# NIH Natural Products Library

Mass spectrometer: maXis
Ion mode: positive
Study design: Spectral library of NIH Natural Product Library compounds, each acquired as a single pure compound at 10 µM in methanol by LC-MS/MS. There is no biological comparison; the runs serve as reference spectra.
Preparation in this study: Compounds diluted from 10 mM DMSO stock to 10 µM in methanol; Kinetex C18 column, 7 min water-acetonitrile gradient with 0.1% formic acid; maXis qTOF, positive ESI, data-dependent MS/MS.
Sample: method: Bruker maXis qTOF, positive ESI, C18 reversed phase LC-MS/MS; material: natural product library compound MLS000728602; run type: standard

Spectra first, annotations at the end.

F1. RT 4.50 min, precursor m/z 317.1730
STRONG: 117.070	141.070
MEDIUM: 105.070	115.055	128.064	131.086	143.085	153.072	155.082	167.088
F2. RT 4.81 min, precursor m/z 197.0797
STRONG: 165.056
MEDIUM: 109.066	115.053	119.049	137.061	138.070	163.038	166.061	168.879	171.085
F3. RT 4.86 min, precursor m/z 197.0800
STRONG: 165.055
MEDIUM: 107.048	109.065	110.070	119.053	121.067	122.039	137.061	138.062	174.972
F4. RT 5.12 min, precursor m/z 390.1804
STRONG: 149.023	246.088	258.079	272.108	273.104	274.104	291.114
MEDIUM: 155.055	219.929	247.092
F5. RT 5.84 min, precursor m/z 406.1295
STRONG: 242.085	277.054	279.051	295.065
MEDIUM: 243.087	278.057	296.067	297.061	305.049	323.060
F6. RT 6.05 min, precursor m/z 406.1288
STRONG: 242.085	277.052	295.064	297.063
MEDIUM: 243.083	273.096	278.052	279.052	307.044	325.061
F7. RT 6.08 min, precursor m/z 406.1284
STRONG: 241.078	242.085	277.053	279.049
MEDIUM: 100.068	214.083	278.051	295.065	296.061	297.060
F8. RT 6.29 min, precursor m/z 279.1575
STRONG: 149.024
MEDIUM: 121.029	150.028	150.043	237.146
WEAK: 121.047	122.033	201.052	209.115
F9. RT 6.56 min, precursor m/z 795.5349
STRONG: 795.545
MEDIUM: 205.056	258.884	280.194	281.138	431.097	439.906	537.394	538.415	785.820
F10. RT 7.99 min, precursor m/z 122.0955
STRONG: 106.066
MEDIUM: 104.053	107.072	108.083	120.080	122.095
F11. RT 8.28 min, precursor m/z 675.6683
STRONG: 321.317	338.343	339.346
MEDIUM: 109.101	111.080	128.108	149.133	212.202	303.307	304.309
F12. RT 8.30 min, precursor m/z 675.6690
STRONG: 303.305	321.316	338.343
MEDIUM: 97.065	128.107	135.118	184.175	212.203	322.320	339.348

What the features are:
F1 (317.1730): Ion C19H25O4+, likely [M+H]+ of C19H24O4; structure open.
Structure candidates for C19H24O4 [M+H]+, most likely first: Strictifolione, O=C1C=CCC(C=CCC(O)CC(O)CCc2ccccc2)O1 (28%) | something else (72%)
Peak formulas, by exact mass: 167.088 C13H11+ | 153.072 C12H9+ | 143.085 C11H11+ | 141.070 C11H9+ | 131.086 C10H11+ | 117.070 C9H9+ | 115.055 C9H7+ | 105.070 C8H9+
F2 (197.0797): Ion C10H13O4+, likely [M+H]+ of C10H12O4; structure open.
Structure candidates for C10H12O4 [M+H]+, most likely first: Methyl beta-orcinolcarboxylate, COC(=O)c1c(C)cc(O)c(C)c1O (9%) | Methyl 3,4-dimethoxybenzoate, COC(=O)c1ccc(OC)c(OC)c1 (4%) | Sparassol, COC(=O)c1c(C)cc(OC)cc1O (4%) | something else (83%)
Peak formulas, by exact mass: 165.056 C9H9O3+ (CH4O lost) | 163.038 C9H7O3+ (CH6O lost) | 137.061 C8H9O2+ (C2H4O2 lost) | 119.049 C8H7O+ (C2H6O3 lost) | 115.053 C9H7+ (CH6O4 lost) | 109.066 C7H9O+ (C3H4O3 lost)
F3 (197.0800): Ion C10H13O4+, likely [M+H]+ of C10H12O4; structure open. Estimated probability 0.90.
Structure candidates for C10H12O4 [M+H]+, most likely first: Sparassol, COC(=O)c1c(C)cc(OC)cc1O (17%) | something else (83%)
Peak formulas, by exact mass: 165.055 C9H9O3+ (CH4O lost) | 137.061 C8H9O2+ (C2H4O2 lost) | 121.067 C8H9O+ (C2H4O3 lost) | 109.065 C7H9O+ (C3H4O3 lost) | 107.048 C7H7O+ (C3H6O3 lost)
F4 (390.1804): Ion C23H24N3O3+, likely [M+H]+ of C23H23N3O3; structure open. Estimated probability 0.93.
Structure candidates for C23H23N3O3 [M+H]+, most likely first: COCCCNC(=O)c1cc2c([nH]c3ccccc32)c(-c2ccc(OC)cc2)n1 (38%) | COCCCNC(=O)C1Cc2c([nH]c3ccccc23)C2c3ccccc3C(=O)N12 (5%) | something else (57%)
Peak formulas, by exact mass: 291.114 C18H15N2O2+ (C5H9NO lost) | 273.104 C18H13N2O+ | 272.108 C19H14NO+ | 246.088 C12H12N3O3+ | 149.023 C8H5O3+
F5 (406.1295): Level 2: C23H20ClN3O2 | [M+H]+ | O=C(NCC1CCCO1)c1cc2c([nH]c3ccccc32)c(-c2cccc(Cl)c2)n1.
Peak formulas, by exact mass: 305.049 C18H10ClN2O+ | 295.065 C17H12ClN2O+ | 277.054 C17H10ClN2+
F6 (406.1288): Level 3: C23H20ClN3O2 | [M+H]+ | [nH]1c2ccccc2c2cc(C(=O)NCC3CCCO3)nc(-c3cccc(Cl)c3)c12 or isomer.
Peak formulas, by exact mass: 295.064 C17H12ClN2O+ | 277.052 C17H10ClN2+ | 243.083 C18H11O+
F7 (406.1284): Level 3: C23H20ClN3O2 | [M+H]+ | O=C(NCC1CCCO1)c1cc2c([nH]c3ccccc32)c(-c2cccc(Cl)c2)n1 or isomer.
Peak formulas, by exact mass: 295.065 C17H12ClN2O+ | 277.053 C17H10ClN2+
F8 (279.1575): Ion C16H23O4+, likely [M+H]+ of C16H22O4; structure open. Class: Benzene and substituted derivatives. Estimated probability 0.91.
Structure candidates for C16H22O4 [M+H]+, most likely first: Dibutyl phthalate, CCCCOC(=O)c1ccccc1C(=O)OCCCC (34%) | Diisobutyl phthalate, CC(C)COC(=O)c1ccccc1C(=O)OCC(C)C (5%) | something else (61%)
Peak formulas, by exact mass: 149.024 C8H5O3+ | 121.029 C7H5O2+
F9 (795.5349): No confident match or formula.
F10 (122.0955): Ion C8H12N+, likely [M+H]+ of C8H11N; structure open.
Structure candidates for C8H11N [M+H]+, most likely first: 2,4,6-Trimethylpyridine, Cc1cc(C)nc(C)c1 (13%) | N,N-Dimethylaniline, CN(C)c1ccccc1 (6%) | something else (81%)
Peak formulas, by exact mass: 122.095 C8H12N+ precursor | 106.066 C7H8N+ (CH4 lost)
F11 (675.6683): The ion is C44H87N2O2+. Estimated probability 0.99.
Peak formulas, by exact mass: 338.343 C22H44NO+ | 321.317 C22H41O+ | 303.307 C22H39+ | 212.202 C13H26NO+ | 149.133 C11H17+ | 128.108 C7H14NO+ | 111.080 C7H11O+ | 109.101 C8H13+
F12 (675.6690): The ion is C44H87N2O2+. Estimated probability 0.90.
Peak formulas, by exact mass: 338.343 C22H44NO+ | 321.316 C22H41O+ | 212.203 C13H26NO+ | 135.118 C10H15+ | 128.107 C7H14NO+ | 97.065 C6H9O+
